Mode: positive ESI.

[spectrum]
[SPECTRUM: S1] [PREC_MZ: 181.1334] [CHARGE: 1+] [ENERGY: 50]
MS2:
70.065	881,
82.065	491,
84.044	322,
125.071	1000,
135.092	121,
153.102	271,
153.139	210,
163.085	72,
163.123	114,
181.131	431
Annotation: Ion formula C10H17N2O+; adduct and structure open. Retention 1.5 min.

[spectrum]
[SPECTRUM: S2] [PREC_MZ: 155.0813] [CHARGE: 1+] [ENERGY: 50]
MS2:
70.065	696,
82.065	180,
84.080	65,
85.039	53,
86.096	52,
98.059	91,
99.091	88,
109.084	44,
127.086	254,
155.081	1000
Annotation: Ion formula C7H11N2O2+; adduct and structure open. Retention 1.1 min.

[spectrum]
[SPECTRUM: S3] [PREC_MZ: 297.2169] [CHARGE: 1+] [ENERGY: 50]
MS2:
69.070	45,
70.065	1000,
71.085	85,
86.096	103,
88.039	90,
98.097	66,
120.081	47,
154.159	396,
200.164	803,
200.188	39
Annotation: Ion formula C16H29N2O3+; adduct and structure open. Retention 1.5 min.

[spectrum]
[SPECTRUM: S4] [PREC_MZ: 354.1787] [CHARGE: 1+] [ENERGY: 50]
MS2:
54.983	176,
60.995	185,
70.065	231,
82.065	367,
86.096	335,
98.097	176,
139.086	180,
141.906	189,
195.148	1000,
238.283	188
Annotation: Likely formula C15H29N3O4 ([M+K]+, ion C15H29KN3O4+). Another ion of the same compound would help confirm this. Retention 1.4 min.

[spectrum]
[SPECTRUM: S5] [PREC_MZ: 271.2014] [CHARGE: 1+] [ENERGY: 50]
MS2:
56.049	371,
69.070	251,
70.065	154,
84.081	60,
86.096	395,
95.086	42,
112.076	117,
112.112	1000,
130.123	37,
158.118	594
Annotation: Likely formula C14H26N2O3 ([M+H]+, ion C14H27N2O3+). Retention 1.5 min.

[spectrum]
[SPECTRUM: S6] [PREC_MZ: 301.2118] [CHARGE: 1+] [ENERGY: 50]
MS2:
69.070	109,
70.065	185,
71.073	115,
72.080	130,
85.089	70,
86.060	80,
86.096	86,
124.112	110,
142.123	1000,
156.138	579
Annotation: Likely formula C15H28N2O4 ([M+H]+, ion C15H29N2O4+). Retention 1.5 min.

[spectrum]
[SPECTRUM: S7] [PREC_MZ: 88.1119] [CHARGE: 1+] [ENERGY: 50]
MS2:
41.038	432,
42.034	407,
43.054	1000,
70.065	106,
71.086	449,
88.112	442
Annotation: Ion formula C5H14N+; adduct and structure open. Retention 1.2 min.

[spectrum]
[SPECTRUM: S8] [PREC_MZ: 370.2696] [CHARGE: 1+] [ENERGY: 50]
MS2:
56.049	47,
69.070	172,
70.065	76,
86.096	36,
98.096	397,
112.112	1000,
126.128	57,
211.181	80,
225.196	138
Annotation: Likely formula C19H35N3O4 ([M+H]+, ion C19H36N3O4+). Retention 1.4 min.

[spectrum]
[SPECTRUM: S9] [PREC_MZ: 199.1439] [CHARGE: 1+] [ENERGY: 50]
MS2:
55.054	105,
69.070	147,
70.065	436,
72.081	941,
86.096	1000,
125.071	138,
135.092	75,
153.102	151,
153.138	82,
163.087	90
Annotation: Ion formula C10H19N2O2+; adduct and structure open. Retention 1.1 min.
Candidates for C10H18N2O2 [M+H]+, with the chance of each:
  3,6-Diisopropylpiperazine-2,5-dione, CC(C)C1NC(=O)C(C(C)C)NC1=O (0.22)
  3-propan-2-yl-6-propylpiperazine-2,5-dione, CCCC1NC(=O)C(C(C)C)NC1=O (0.14)
  other (0.64)

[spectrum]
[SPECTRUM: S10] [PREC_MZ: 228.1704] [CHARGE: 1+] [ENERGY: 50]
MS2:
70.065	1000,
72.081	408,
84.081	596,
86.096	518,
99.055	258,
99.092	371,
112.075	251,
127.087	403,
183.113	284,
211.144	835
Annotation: Ion formula C11H22N3O2+; adduct and structure open. Retention 1.4 min.
Candidates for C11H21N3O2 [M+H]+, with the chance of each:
  CC(C)CC1NC(=O)C(CCCN)NC1=O (in silico) (0.07)
  3-(4-aminobutyl)-6-propan-2-ylpiperazine-2,5-dione, CC(C)C1NC(=O)C(CCCCN)NC1=O (in silico) (0.04)
  other (0.89)

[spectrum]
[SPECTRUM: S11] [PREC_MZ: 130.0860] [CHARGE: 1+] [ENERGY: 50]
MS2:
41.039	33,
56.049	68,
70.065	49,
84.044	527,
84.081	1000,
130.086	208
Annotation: Likely formula C6H11NO2 ([M+H]+, ion C6H12NO2+). Retention 1.2 min.
Candidates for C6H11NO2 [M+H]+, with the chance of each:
  Pipecolic acid, O=C(O)C1CCCCN1 (0.35)
  other (0.65)

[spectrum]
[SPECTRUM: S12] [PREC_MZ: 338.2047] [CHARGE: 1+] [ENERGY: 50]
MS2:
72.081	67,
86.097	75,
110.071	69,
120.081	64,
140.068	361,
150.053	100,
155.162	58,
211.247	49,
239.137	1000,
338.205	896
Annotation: Likely formula C15H29N3O4 ([M+Na]+, ion C15H29N3NaO4+). Retention 1.1 min.
Candidates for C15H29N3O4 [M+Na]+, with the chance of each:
  CC(C)C(N)C(=O)NC(C(=O)NC(C(=O)O)C(C)C)C(C)C (0.35)
  other (0.65)

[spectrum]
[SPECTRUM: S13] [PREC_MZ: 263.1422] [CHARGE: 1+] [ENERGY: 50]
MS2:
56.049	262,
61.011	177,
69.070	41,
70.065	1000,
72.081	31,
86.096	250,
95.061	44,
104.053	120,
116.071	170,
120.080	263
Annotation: Likely formula C11H22N2O3S ([M+H]+, ion C11H23N2O3S+). Retention 1.3 min.
Candidates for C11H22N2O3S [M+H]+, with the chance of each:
  methionylisoleucine, CCC(C)C(NC(=O)C(N)CCSC)C(=O)O (0.42)
  other (0.58)

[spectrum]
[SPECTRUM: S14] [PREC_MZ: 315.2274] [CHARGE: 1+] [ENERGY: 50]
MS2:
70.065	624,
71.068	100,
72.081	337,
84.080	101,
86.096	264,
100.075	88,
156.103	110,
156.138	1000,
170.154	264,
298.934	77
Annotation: Likely formula C16H30N2O4 ([M+H]+, ion C16H31N2O4+). Retention 1.5 min.

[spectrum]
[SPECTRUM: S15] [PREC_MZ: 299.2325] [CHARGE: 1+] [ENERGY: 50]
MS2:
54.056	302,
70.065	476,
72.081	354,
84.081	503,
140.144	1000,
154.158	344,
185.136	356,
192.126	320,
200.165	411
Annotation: Ion formula C16H31N2O3+; adduct and structure open. Class: Carboxylic acids and derivatives. Retention 1.4 min.

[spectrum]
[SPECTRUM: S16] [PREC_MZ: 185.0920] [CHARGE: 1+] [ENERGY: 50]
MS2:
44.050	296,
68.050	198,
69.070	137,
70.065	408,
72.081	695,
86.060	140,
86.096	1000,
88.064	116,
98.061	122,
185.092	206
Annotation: Ion formula C8H13N2O3+; adduct and structure open. Retention 1.4 min.
Candidates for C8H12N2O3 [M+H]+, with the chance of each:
  3-[3-(hydroxymethyl)pyrazin-2-yl]propane-1,2-diol, OCc1nccnc1CC(O)CO (0.08)
  4-pyrazin-2-ylbutane-1,2,3-triol, OCC(O)C(O)Cc1cnccn1 (0.04)
  other (0.88)

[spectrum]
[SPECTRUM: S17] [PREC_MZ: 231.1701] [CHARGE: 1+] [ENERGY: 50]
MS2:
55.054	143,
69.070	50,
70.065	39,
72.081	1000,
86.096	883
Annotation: Neutral formula C11H22N2O3 ([M+H]+); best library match ValylIsoleucine, SMILES CCC(C)C(NC(=O)C(N)C(C)C)C(=O)O. Stereochemistry is not determined. Retention 1.1 min.

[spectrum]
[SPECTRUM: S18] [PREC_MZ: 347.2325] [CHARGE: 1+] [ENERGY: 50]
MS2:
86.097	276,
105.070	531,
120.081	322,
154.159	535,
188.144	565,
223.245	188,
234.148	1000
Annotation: Likely formula C20H30N2O3 ([M+H]+, ion C20H31N2O3+). Retention 1.4 min.

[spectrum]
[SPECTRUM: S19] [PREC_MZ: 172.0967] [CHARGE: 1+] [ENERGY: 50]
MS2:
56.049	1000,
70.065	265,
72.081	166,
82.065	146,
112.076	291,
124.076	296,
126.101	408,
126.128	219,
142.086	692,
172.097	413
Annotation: Ion formula C8H14NO3+; adduct and structure open. Retention 1.5 min.

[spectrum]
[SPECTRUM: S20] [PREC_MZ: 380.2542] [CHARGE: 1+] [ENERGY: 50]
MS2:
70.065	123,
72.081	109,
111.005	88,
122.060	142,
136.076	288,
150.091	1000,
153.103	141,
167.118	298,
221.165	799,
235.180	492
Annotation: Best ion formula, uncertain: C20H34N3O4+. Retention 1.5 min.

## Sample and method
Mass spectrometer: Thermo Orbitrap Exploris 240
Run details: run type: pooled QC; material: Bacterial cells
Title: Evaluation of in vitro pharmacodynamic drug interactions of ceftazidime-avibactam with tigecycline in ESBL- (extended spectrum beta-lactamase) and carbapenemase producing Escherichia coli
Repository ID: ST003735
